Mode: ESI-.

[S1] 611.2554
    59.014: 58.5% (C2H3O2-)
    71.014: 33.3% (C3H3O2-)
    72.993: 3.0%
    85.030: 7.0% (C4H5O2-)
    89.024: 27.7% (C3H5O3-)
    95.014: 3.5%
    99.045: 25.4% (C5H7O2-)
    101.024: 13.2% (C4H5O3-)
    113.025: 10.5% (C5H5O3-)
    119.035: 7.9% (C4H7O4-)
    189.128: 7.9% (C13H17O-)
    191.056: 3.8%
    207.139: 40.3% (C13H19O2-)
    208.142: 2.3%
    233.117: 2.1%
    251.129: 97.6% (C14H19O4-)
    252.131: 3.8%
    269.140: 2.8%
    431.192: 100.0% (C20H31O10- loss of C6H12O6)
    432.196: 7.6%
    449.200: 3.3%
    611.256: 85.4% (C26H43O16- precursor)
Annotation?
C26H43O16-; most likely C26H44O16 as [M-H]-. No structure assigned. Collision energy 27.5.

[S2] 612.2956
    58.030: 9.2% (C2H4NO-)
    61.988: 4.0%
    74.025: 17.4% (C2H4NO2-)
    86.025: 8.4% (C3H4NO2-)
    87.056: 4.5% (C3H7N2O-)
    96.960: 5.3% (HO4S-)
    99.056: 15.6% (C4H7N2O-)
    109.041: 2.9%
    127.051: 3.3%
    128.035: 47.6% (C5H6NO3-)
    135.057: 5.3% (C7H7N2O-)
    141.067: 3.8%
    143.046: 63.2% (C5H7N2O3-)
    146.046: 5.5% (C5H8NO4-)
    153.067: 4.5% (C7H9N2O2-)
    160.007: 18.2% (C5H6NO3S-)
    166.098: 2.8%
    167.047: 4.5% (C7H7N2O3-)
    167.082: 3.7%
    177.034: 6.3% (C5H9N2O3S-)
    179.046: 15.5% (C8H7N2O3-)
    197.057: 3.4%
    210.088: 14.0% (C9H12N3O3-)
    254.078: 22.8% (C10H12N3O5-)
    272.089: 37.7% (C10H14N3O6-)
    288.066: 11.8% (C10H14N3O5S-)
    306.076: 100.0% (C10H16N3O6S-)
    307.079: 3.7%
What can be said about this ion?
C29H46N3O9S-; most likely C29H47N3O9S as [M-H]-. No structure assigned. Class: Carboxylic acids and derivatives. Collision energy 27.5.

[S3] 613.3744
    71.050: 5.0% (C4H7O-)
    95.050: 6.2% (C6H7O-)
    97.066: 5.5% (C6H9O-)
    109.066: 6.1% (C7H9O-)
    123.045: 6.0% (C7H7O2-)
    123.081: 4.7% (C8H11O-)
    125.097: 15.9% (C8H13O-)
    135.082: 20.7% (C9H11O-)
    153.092: 11.1% (C9H13O2-)
    163.112: 8.1% (C11H15O-)
    171.103: 12.5% (C9H15O3-)
    185.118: 27.2% (C10H17O3-)
    191.144: 8.8% (C13H19O-)
    197.118: 6.6% (C11H17O3-)
    207.102: 5.8%
    209.118: 37.6% (C12H17O3-)
    225.113: 5.5% (C12H17O4-)
    243.175: 10.0% (C17H23O-)
    245.191: 17.0% (C17H25O-)
    287.165: 37.7% (C18H23O3-)
    289.181: 69.1% (C18H25O3-)
    305.176: 100.0% (C18H25O4-)
    307.191: 69.5% (C18H27O4-)
    308.194: 5.2%
    323.187: 16.7% (C18H27O5-)
    325.202: 21.0% (C18H29O5-)
    595.365: 15.6% (C36H51O7- loss of H2O)
    613.375: 11.5% (C36H53O8- precursor)
Identity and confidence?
Ion formula C36H53O8-; adduct and structure open. Collision energy 27.5.

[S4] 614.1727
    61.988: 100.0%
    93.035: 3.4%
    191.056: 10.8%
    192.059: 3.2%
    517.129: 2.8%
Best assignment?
Unassigned. Collision energy 27.5.

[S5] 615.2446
    61.988: 2.8%
    93.034: 3.1%
    109.030: 2.8%
    121.029: 3.3%
    135.045: 2.9%
    137.024: 18.2% (C7H5O3-)
    163.040: 4.1% (C9H7O3-)
    164.011: 2.8%
    165.019: 100.0% (C8H5O4-)
    166.022: 3.3%
    175.040: 6.8% (C10H7O3-)
    179.035: 23.5% (C9H7O4-)
    180.043: 57.1% (C9H8O4-•)
    190.063: 8.1%
    191.056: 5.5% (C7H11O6-)
    191.071: 5.7% (C11H11O3-)
    193.049: 2.7%
    194.058: 9.8%
    195.066: 72.4% (C10H11O4-)
    205.087: 6.6% (C12H13O3-)
    207.066: 4.5% (C11H11O4-)
    208.074: 5.2%
    210.053: 8.4%
    225.077: 53.1% (C11H13O5-)
    359.150: 39.8% (C20H23O6-)
    360.152: 2.7%
    567.223: 50.1% (C31H35O10- loss of CH4O2)
    568.226: 5.3%
Best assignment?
C32H39O12-; most likely C32H40O12 as [M-H]-. No structure assigned. Collision energy 27.5.
Chance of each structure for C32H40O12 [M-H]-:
- COc1cc(C(O)C(CO)Oc2c(OC)cc(C3Oc4c(OC)cc(CCCO)cc4C3CO)cc2OC)cc(OC)c1O (in silico): 0.14
- none of these: 0.86

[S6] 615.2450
    61.988: 17.5%
    93.035: 5.9% (C6H5O-)
    137.024: 19.6% (C7H5O3-)
    149.024: 5.0% (C8H5O3-)
    150.032: 12.3% (C8H6O3-•)
    151.039: 4.3% (C8H7O3-)
    165.019: 100.0% (C8H5O4-)
    165.056: 12.1% (C9H9O3-)
    166.023: 4.1%
    173.045: 3.6%
    179.035: 27.3% (C9H7O4-)
    180.043: 53.9% (C9H8O4-•)
    191.056: 21.6% (C7H11O6-)
    194.058: 5.9%
    195.066: 74.6% (C10H11O4-)
    210.053: 12.4% (C10H10O5-•)
    225.077: 59.5% (C11H13O5-)
    328.131: 3.9%
    329.102: 4.3%
    341.104: 4.5% (C19H17O6-)
    344.127: 4.2%
    359.150: 18.2% (C20H23O6-)
    371.150: 12.6% (C21H23O6-)
    389.161: 7.0% (C21H25O7-)
    445.098: 4.2%
    537.218: 5.6%
    567.223: 45.0% (C31H35O10- loss of CH4O2)
    568.224: 4.5%
Annotation?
Ion formula C32H39O12-; adduct and structure open. Collision energy 27.5.

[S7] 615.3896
    83.050: 3.0%
    107.050: 3.6%
    125.097: 2.4%
    135.082: 3.4%
    153.092: 4.9% (C9H13O2-)
    153.128: 2.9%
    163.113: 4.9% (C11H15O-)
    165.128: 2.4%
    181.123: 3.9%
    191.107: 2.1%
    197.118: 7.0% (C11H17O3-)
    207.103: 4.1% (C12H15O3-)
    209.118: 32.4% (C12H17O3-)
    225.112: 3.2%
    247.207: 3.7%
    273.186: 2.3%
    287.165: 6.4% (C18H23O3-)
    289.181: 2.2%
    291.196: 24.8% (C18H27O3-)
    305.176: 38.3% (C18H25O4-)
    306.178: 3.2%
    307.191: 2.4%
    309.207: 100.0% (C18H29O4-)
    310.210: 7.2%
    323.186: 10.4% (C18H27O5-)
    579.369: 4.9% (C36H51O6- loss of 2 H2O)
    597.379: 7.2% (C36H53O7- loss of H2O)
    615.389: 4.1% (C36H55O8- precursor)
What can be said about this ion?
Ion formula C36H55O8-; adduct and structure open. Collision energy 27.5.

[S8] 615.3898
    57.034: 2.7%
    59.014: 3.1%
    81.035: 3.1%
    95.050: 2.5%
    97.029: 4.3% (C5H5O2-)
    123.045: 4.3% (C7H7O2-)
    125.097: 8.0% (C8H13O-)
    135.081: 4.3% (C9H11O-)
    137.097: 4.5% (C9H13O-)
    141.056: 3.3%
    153.092: 7.5% (C9H13O2-)
    163.113: 9.2% (C11H15O-)
    171.103: 12.1% (C9H15O3-)
    185.118: 13.3% (C10H17O3-)
    191.144: 13.6% (C13H19O-)
    207.102: 5.5% (C12H15O3-)
    209.118: 7.6% (C12H17O3-)
    225.113: 4.6% (C12H17O4-)
    245.191: 26.6% (C17H25O-)
    271.169: 3.4%
    289.181: 100.0% (C18H25O3-)
    290.184: 7.4%
    307.191: 95.4% (C18H27O4-)
    308.195: 7.1%
    325.202: 23.8% (C18H29O5-)
    579.368: 2.9%
    597.380: 3.6%
    615.386: 3.1% (C36H55O8- precursor)
Best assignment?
Best ion formula, uncertain: C36H55O8-. Collision energy 27.5.

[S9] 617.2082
    59.014: 11.8% (C2H3O2-)
    69.035: 28.1% (C4H5O-)
    71.014: 6.9% (C3H3O2-)
    89.024: 9.0% (C3H5O3-)
    97.029: 100.0% (C5H5O2-)
    101.025: 3.2%
    105.034: 3.1%
    113.024: 5.7% (C5H5O3-)
    121.030: 5.0% (C7H5O2-)
    123.045: 37.5% (C7H7O2-)
    149.061: 8.7% (C9H9O2-)
    167.072: 21.5% (C9H11O3-)
    193.051: 11.1% (C10H9O4-)
    316.145: 3.5%
    373.115: 30.3% (C16H21O10-)
    532.406: 4.1%
    610.177: 4.1%
What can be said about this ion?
Ion formula C27H37O16-; adduct and structure open. Collision energy 27.5.

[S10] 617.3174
    59.014: 2.7%
    71.014: 3.2%
    83.050: 3.7%
    89.024: 2.6%
    101.024: 2.6%
    163.113: 2.6%
    171.103: 100.0% (C9H15O3-)
    172.106: 2.8%
    209.118: 85.4% (C12H17O3-)
    210.121: 3.9%
    227.129: 9.8% (C12H19O4-)
    235.082: 3.4%
    253.093: 7.5% (C9H17O8-)
What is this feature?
C30H49O13-; most likely C30H50O13 as [M-H]-. No structure assigned. Class: Fatty Acyls. Collision energy 27.5.

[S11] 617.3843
    117.035: 4.6% (C8H5O-)
    119.050: 64.8% (C8H7O-)
    120.053: 1.6%
    132.058: 1.7%
    145.030: 6.8% (C9H5O2-)
    163.040: 76.6% (C9H7O3-)
    164.043: 2.8%
    453.337: 20.9% (C30H45O3- loss of C9H8O3)
    454.342: 3.0%
    617.384: 100.0% (C39H53O6- precursor)
What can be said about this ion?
Ion formula C39H53O6-; adduct and structure open. Class: Prenol lipids. Collision energy 27.5.

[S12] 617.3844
    117.035: 30.5%
    119.050: 6.9% (C8H7O-)
    145.029: 100.0% (C9H5O2-)
    146.033: 3.5%
    617.384: 95.5% (C39H53O6- precursor)
Best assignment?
Tentative: 3-O-E-p-coumaroyl alphitolic acid (C39H54O6, [M-H]-), C1CC2C3C(C(=C)C)CCC3(C(=O)O)CCC2(C)C2(C)CCC3C(C)(C)C(OC(=O)C=Cc4ccc(O)cc4)C(O)CC3(C)C12, or a close isomer. Compound class: Prenol lipids. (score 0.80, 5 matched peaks). Collision energy 27.5.

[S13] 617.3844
    61.988: 2.6%
    117.035: 3.9% (C8H5O-)
    119.050: 63.6% (C8H7O-)
    120.054: 1.6%
    132.058: 1.7%
    145.029: 6.0% (C9H5O2-)
    163.040: 77.8% (C9H7O3-)
    164.044: 2.6%
    453.337: 21.2% (C30H45O3- loss of C9H8O3)
    454.340: 2.6%
    617.385: 100.0% (C39H53O6- precursor)
Best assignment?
Ion formula C39H53O6-; adduct and structure open. Class: Prenol lipids. Collision energy 27.5.

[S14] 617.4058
    83.050: 3.0%
    117.035: 8.0% (C8H5O-)
    125.097: 2.6%
    127.076: 4.5% (C7H11O2-)
    145.030: 30.5% (C9H5O2-)
    153.129: 3.8%
    155.108: 2.1%
    165.129: 2.4%
    167.108: 2.3%
    181.123: 3.4%
    185.118: 4.3% (C10H17O3-)
    197.118: 8.0% (C11H17O3-)
    209.118: 25.9% (C12H17O3-)
    247.206: 4.1%
    273.185: 2.1%
    289.181: 4.1% (C18H25O3-)
    291.197: 25.6% (C18H27O3-)
    307.191: 35.2% (C18H27O4-)
    308.194: 2.4%
    309.207: 100.0% (C18H29O4-)
    310.210: 5.7%
    325.202: 22.5% (C18H29O5-)
    581.383: 4.4%
    599.394: 4.2% (C36H55O7- loss of H2O)
Which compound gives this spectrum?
Best ion formula, uncertain: C36H57O8-. Collision energy 27.5.

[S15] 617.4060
    83.050: 6.5% (C5H7O-)
    117.035: 31.5% (C8H5O-)
    119.050: 9.2% (C8H7O-)
    125.097: 5.0% (C8H13O-)
    127.077: 10.1% (C7H11O2-)
    139.077: 3.6%
    145.030: 100.0% (C9H5O2-)
    146.033: 4.2%
    153.092: 4.2% (C9H13O2-)
    165.128: 6.9% (C11H17O-)
    171.102: 4.3% (C9H15O3-)
    178.100: 3.7%
    181.123: 3.4%
    185.119: 11.9% (C10H17O3-)
    197.118: 17.9% (C11H17O3-)
    209.118: 81.2% (C12H17O3-)
    238.120: 4.8%
    289.181: 9.3% (C18H25O3-)
    291.197: 32.8% (C18H27O3-)
    307.191: 99.2% (C18H27O4-)
    308.195: 6.4%
    309.207: 64.3% (C18H29O4-)
    310.210: 4.9%
    325.202: 72.9% (C18H29O5-)
    326.205: 4.7%
    573.396: 5.8%
    581.384: 11.3% (C36H53O6- loss of 2 H2O)
    599.395: 7.4% (C36H55O7- loss of H2O)
What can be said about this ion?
Best formula C36H58O8 as [M-H]-; not identified further. Collision energy 27.5.

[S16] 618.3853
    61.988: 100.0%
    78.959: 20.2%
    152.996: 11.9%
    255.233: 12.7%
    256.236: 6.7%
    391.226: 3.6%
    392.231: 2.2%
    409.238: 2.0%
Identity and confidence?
Unknown. Collision energy 27.5.

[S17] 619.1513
    59.014: 26.5% (C2H3O2-)
    69.035: 15.8% (C4H5O-)
    71.014: 23.3% (C3H3O2-)
    72.993: 2.1%
    85.029: 3.6%
    87.009: 36.3% (C3H3O3-)
    89.024: 9.2% (C3H5O3-)
    93.035: 2.0%
    95.050: 12.9% (C6H7O-)
    101.024: 4.0% (C4H5O3-)
    113.024: 4.4% (C5H5O3-)
    115.004: 47.0% (C4H3O4-)
    119.035: 4.4% (C4H7O4-)
    121.030: 3.5%
    121.066: 3.1%
    139.040: 9.6% (C7H7O3-)
    147.081: 4.1% (C10H11O-)
    175.025: 74.9% (C6H7O6-)
    175.076: 2.1%
    191.056: 2.4%
    191.071: 2.6%
    193.014: 2.6%
    219.065: 2.0%
    443.119: 100.0% (C19H23O12- loss of C6H8O6)
    444.124: 7.1%
What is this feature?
Best ion formula, uncertain: C25H31O18-. Collision energy 27.5.

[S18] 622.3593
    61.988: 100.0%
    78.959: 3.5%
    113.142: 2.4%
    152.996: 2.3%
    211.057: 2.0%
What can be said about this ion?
Unassigned. Collision energy 27.5.

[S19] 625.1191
    60.993: 12.2% (CHO3-)
    61.988: 4.7%
    88.988: 72.7% (C2HO4-)
    133.029: 4.0% (C8H5O2-)
    151.004: 7.0%
    161.025: 31.1% (C9H5O3-)
    178.999: 5.9%
    191.057: 7.6% (C7H11O6-)
    225.019: 6.8%
    269.009: 29.5%
    282.016: 4.3%
    283.024: 10.4%
    345.039: 6.5%
    361.035: 7.9%
    363.051: 5.9% (C20H11O7-)
    373.036: 28.7%
    389.030: 14.5%
    390.037: 13.3%
    391.045: 10.2%
    418.032: 39.8%
    419.041: 72.1%
    420.044: 7.2%
    447.072: 23.1% (C24H15O9- loss of C6H10O6)
    478.053: 5.8%
    479.058: 5.9%
    565.098: 100.0% (C28H21O13- loss of C2H4O2)
    566.103: 11.0%
    625.119: 28.1% (C30H25O15- precursor)
Annotation?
Ion formula C30H25O15-; adduct and structure open. Collision energy 27.5.

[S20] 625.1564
    59.013: 13.1% (C2H3O2-)
    61.988: 24.2%
    93.035: 10.2% (C6H5O-)
    109.029: 8.4% (C6H5O2-)
    135.045: 10.6% (C8H7O2-)
    161.024: 11.7% (C9H5O3-)
    175.003: 8.2%
    179.035: 10.0% (C9H7O4-)
    191.056: 23.0% (C7H11O6-)
    202.999: 38.4%
    216.006: 13.5%
    235.024: 14.6% (C11H7O6-)
    283.024: 8.8%
    297.041: 9.0% (C16H9O6-)
    307.025: 15.6%
    323.019: 11.5%
    324.027: 6.4%
    325.035: 9.2% (C17H9O7-)
    352.023: 11.8%
    353.030: 37.6%
    384.049: 36.9% (C19H12O9-•)
    385.056: 67.0%
    403.180: 7.5%
    478.090: 17.4% (C25H18O10-•)
    479.100: 7.0% (C25H19O10- loss of C6H10O4)
    531.114: 100.0% (C25H23O13- loss of C6H6O)
    532.118: 9.6%
    625.157: 47.8% (C31H29O14- precursor)
Which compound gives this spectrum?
Ion formula C31H29O14-; adduct and structure open. Collision energy 27.5.

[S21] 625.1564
    59.013: 12.2% (C2H3O2-)
    61.988: 35.1%
    93.035: 9.5% (C6H5O-)
    109.030: 9.6% (C6H5O2-)
    121.029: 8.8% (C7H5O2-)
    135.045: 15.8% (C8H7O2-)
    161.024: 15.8% (C9H5O3-)
    175.004: 7.8%
    177.019: 7.7% (C9H5O4-)
    179.035: 12.3% (C9H7O4-)
    191.056: 25.5% (C7H11O6-)
    202.999: 44.1%
    216.006: 13.0%
    235.024: 17.1%
    283.025: 9.4%
    297.042: 8.5% (C16H9O6-)
    307.024: 16.1%
    323.019: 10.9%
    325.036: 14.3% (C17H9O7-)
    352.022: 8.9%
    353.030: 35.9%
    384.049: 39.7% (C19H12O9-•)
    385.056: 70.3% (C19H13O9-)
    403.180: 7.8%
    478.090: 16.3% (C25H18O10-•)
    531.114: 100.0% (C25H23O13- loss of C6H6O)
    532.119: 11.6%
    625.156: 50.4% (C31H29O14- precursor)
Annotation?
Ion formula C31H29O14-; adduct and structure open. Collision energy 27.5.

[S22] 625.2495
    59.014: 3.2% (C2H3O2-)
    61.988: 4.2%
    71.014: 2.8% (C3H3O2-)
    78.959: 3.8%
    89.024: 2.8% (C3H5O3-)
    93.035: 1.6% (C6H5O-)
    96.960: 7.2%
    99.009: 1.4% (C4H3O3-)
    101.024: 1.3% (C4H5O3-)
    109.030: 1.8% (C6H5O2-)
    120.996: 1.8%
    121.030: 3.0% (C7H5O2-)
    133.030: 22.0% (C8H5O2-)
    134.037: 26.0% (C8H6O2-•)
    135.045: 29.1% (C8H7O2-)
    137.024: 28.4% (C7H5O3-)
    139.040: 8.1% (C7H7O3-)
    150.032: 3.3% (C8H6O3-•)
    152.995: 1.6%
    161.024: 22.3% (C9H5O3-)
    162.028: 1.2%
    178.027: 11.8% (C9H6O4-•)
    179.035: 18.0% (C9H7O4-)
    191.056: 6.0% (C7H11O6-)
    271.170: 2.4%
    313.145: 1.5% (C19H21O4-)
    315.160: 20.3% (C19H23O4-)
    625.249: 100.0% (C30H41O14- precursor)
Identity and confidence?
Ion formula C30H41O14-; adduct and structure open. Collision energy 27.5.

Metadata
Organism listed for the study: Nyssa sinensis
Mass spectrometer: Q Exactive
Dataset: Reference metabolome of Nyssa sinensis, several tissues, redundant spectra removed
